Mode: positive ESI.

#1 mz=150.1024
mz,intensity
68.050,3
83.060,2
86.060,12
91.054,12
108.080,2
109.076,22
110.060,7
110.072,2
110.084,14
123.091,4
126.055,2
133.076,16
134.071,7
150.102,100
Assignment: The ion is C8H12N3+. tR 9.7 min.
Peak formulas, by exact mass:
- 68.050 = C4H6N+
- 83.060 = C4H7N2+
- 91.054 = C7H7+
- 108.080 = C7H10N+
- 109.076 = C6H9N2+
- 110.072 = C5H8N3+
- 123.091 = C7H11N2+
- 133.076 = C8H9N2+
- 134.071 = C7H8N3+
- 150.102 = precursor

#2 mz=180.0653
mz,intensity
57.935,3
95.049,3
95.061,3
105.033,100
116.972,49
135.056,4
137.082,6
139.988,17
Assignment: The ion is C9H10NO3+. tR 9.8 min.
Peak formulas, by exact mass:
- 105.033 = C7H5O+

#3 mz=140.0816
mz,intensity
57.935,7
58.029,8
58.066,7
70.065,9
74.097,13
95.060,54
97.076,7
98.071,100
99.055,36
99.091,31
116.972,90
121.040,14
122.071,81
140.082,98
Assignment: The ion is C6H10N3O+. Likely class: Organonitrogen compounds. tR 9.8 min.
Peak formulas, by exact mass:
- 58.029 = C2H4NO+
- 58.066 = C3H8N+
- 70.065 = C4H8N+
- 95.060 = C5H7N2+
- 97.076 = C5H9N2+
- 98.071 = C4H8N3+
- 99.055 = C4H7N2O+
- 122.071 = C6H8N3+
- 140.082 = precursor

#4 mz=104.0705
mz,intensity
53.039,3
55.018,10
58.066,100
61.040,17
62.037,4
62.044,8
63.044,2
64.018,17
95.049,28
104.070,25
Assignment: C4H10NO2+; most likely C4H9NO2 as [M+H]+. No structure assigned. Likely class: Carboxylic acids and derivatives. tR 9.9 min.
Peak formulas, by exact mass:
- 55.018 = C3H3O+
- 58.066 = C3H8N+
- 104.070 = precursor
Structure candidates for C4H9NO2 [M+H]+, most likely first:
- 2-aminobutyric acid, CCC(N)C(=O)O, p=0.21
- Dimethylglycine, CN(C)CC(=O)O, p=0.08
- none of these, p=0.71

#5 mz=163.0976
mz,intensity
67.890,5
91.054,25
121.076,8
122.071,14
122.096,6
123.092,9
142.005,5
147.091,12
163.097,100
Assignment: The ion is C8H11N4+. tR 10.1 min.
Peak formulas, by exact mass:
- 121.076 = C7H9N2+
- 122.071 = C6H8N3+
- 123.092 = C7H11N2+
- 163.097 = precursor

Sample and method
Organism or sample type: Homo sapiens
Mass spectrometer: Q Exactive
Preparation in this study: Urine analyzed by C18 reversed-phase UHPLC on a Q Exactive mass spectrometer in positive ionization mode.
Sample metadata: method: C18 RP-UHPLC positive mode, Q Exactive; material: urine; clinical group: type 1 diabetes
Title: SEED Grants - - Urine
Repository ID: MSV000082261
